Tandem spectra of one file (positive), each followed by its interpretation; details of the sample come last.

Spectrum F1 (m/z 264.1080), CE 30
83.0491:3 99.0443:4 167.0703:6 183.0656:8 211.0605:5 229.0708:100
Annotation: The ion is C10H18NO7+. Confidence 0.99. Eluted at 1.4 min.
Annotated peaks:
- 229.0708 = C10H13O6+ loss of H2O + NH3
- 211.0605 = C10H11O5+ loss of 2 H2O + NH3
- 183.0656 = C9H11O4+ loss of CH7NO3
- 167.0703 = C9H11O3+ loss of CH7NO4

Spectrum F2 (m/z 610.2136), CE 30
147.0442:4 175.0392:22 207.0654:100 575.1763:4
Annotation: Disinapoyl Hexoside, COc1cc(C=CC(=O)OC2OC(CO)C(O)C(O)C2OC(=O)C=Cc2cc(OC)c(O)c(OC)c2)cc(OC)c1O or a close isomer (C28H32O14, [M+NH4]+). Likely class: Cinnamic acids and derivatives. Confidence 0.96. Eluted at 1.4 min.
Structure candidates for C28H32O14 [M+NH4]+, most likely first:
- Disinapoyl Hexoside, COc1cc(C=CC(=O)OC2OC(CO)C(O)C(O)C2OC(=O)C=Cc2cc(OC)c(O)c(OC)c2)cc(OC)c1O, p=0.25
- COc1cc(C=CC(=O)OC2OC(CO)C(O)C(OC(=O)C=Cc3cc(OC)c(O)c(OC)c3)C2O)cc(OC)c1O, p=0.17
- COc1cc(C=CC(=O)OCC2OC(O)C(O)C(OC(=O)C=Cc3cc(OC)c(O)c(OC)c3)C2O)cc(OC)c1O (in silico), p=0.04
- COc1cc(C=CC(=O)OCC2OC(OC(=O)C=Cc3cc(OC)c(O)c(OC)c3)C(O)C(O)C2O)cc(OC)c1O, p=0.03
- other, p=0.51
Annotated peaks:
- 575.1763 = C28H31O13+ loss of H2O + NH3
- 207.0654 = C11H11O4+
- 175.0392 = C10H7O3+
- 147.0442 = C9H7O2+

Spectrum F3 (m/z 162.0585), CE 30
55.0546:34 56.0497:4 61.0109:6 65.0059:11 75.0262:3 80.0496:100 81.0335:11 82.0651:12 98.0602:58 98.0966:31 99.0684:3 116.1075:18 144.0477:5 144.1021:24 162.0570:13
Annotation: The ion is C6H12NO2S+. Confidence 1.00. Eluted at 1.4 min.
Annotated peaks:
- 162.0570 = C6H12NO2S+ (precursor)
- 144.0477 = C6H10NOS+ loss of H2O
- 98.0966 = C6H12N+ loss of O2S
- 98.0602 = C5H8NO+ loss of CH4OS
- 82.0651 = C5H8N+ loss of CH4O2S
- 81.0335 = C5H5O+ loss of CH7NOS
- 80.0496 = C5H6N+ loss of CH6O2S
- 65.0059 = CH5OS+ loss of C5H7NO
- 61.0109 = C2H5S+
- 55.0546 = C4H7+

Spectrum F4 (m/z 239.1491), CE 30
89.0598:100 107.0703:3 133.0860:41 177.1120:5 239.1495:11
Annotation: The ion is C10H23O6+. Confidence 1.00. Eluted at 1.4 min.
Annotated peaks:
- 239.1495 = C10H23O6+ (precursor)
- 177.1120 = C8H17O4+ loss of C2H6O2
- 133.0860 = C6H13O3+
- 89.0598 = C4H9O2+

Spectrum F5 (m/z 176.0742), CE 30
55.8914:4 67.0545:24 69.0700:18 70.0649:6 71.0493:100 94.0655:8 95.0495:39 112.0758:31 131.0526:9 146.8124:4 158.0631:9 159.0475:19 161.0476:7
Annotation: No confident match or formula. Eluted at 1.4 min.

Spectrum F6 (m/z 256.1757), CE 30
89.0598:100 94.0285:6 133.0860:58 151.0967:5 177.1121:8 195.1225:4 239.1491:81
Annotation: Best structure, with high confidence: pentaethylene glycol, OCCOCCOCCOCCOCCO (C10H22O6, [M+NH4]+). Confidence 0.91. Eluted at 1.4 min.
Structure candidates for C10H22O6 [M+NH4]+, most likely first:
- pentaethylene glycol, OCCOCCOCCOCCOCCO, p=0.91
- other, p=0.09
Annotated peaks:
- 239.1491 = C10H23O6+ loss of NH3
- 177.1121 = C8H17O4+ (*CCOCCOCCOCCO)
- 151.0967 = C6H15O4+ (*OCCOCCOCCO)
- 133.0860 = C6H13O3+ (*CCOCCOCCO)
- 89.0598 = C4H9O2+ (*CCOCCO)

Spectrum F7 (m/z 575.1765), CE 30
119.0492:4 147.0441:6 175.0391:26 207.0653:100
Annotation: The ion is C28H31O13+. Confidence 0.99. Eluted at 1.4 min.
Annotated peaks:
- 207.0653 = C11H11O4+
- 175.0391 = C10H7O3+
- 147.0441 = C9H7O2+

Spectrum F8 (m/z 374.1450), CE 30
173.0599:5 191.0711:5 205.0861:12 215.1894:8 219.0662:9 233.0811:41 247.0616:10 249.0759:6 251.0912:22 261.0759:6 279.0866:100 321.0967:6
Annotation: C16H24NO9+; most likely C16H20O9 as [M+NH4]+. No structure assigned. Confidence 0.97. Eluted at 1.5 min.
Annotated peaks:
- 321.0967 = C16H17O7+ loss of 2 H2O + NH3
- 279.0866 = C14H15O6+ loss of C2H9NO3
- 261.0759 = C14H13O5+
- 251.0912 = C13H15O5+
- 249.0759 = C13H13O5+
- 233.0811 = C13H13O4+
- 205.0861 = C12H13O3+
- 191.0711 = C11H11O3+
- 173.0599 = C11H9O2+

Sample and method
Organism or sample type: Arabidopsis thaliana
MS platform: Thermo Q Exactive HF hybrid Orbitrap
Material: plant tissue
Method: HILIC amide, positive mode
Title: Arabidopsis Nit1 knockout metabolomics
Repository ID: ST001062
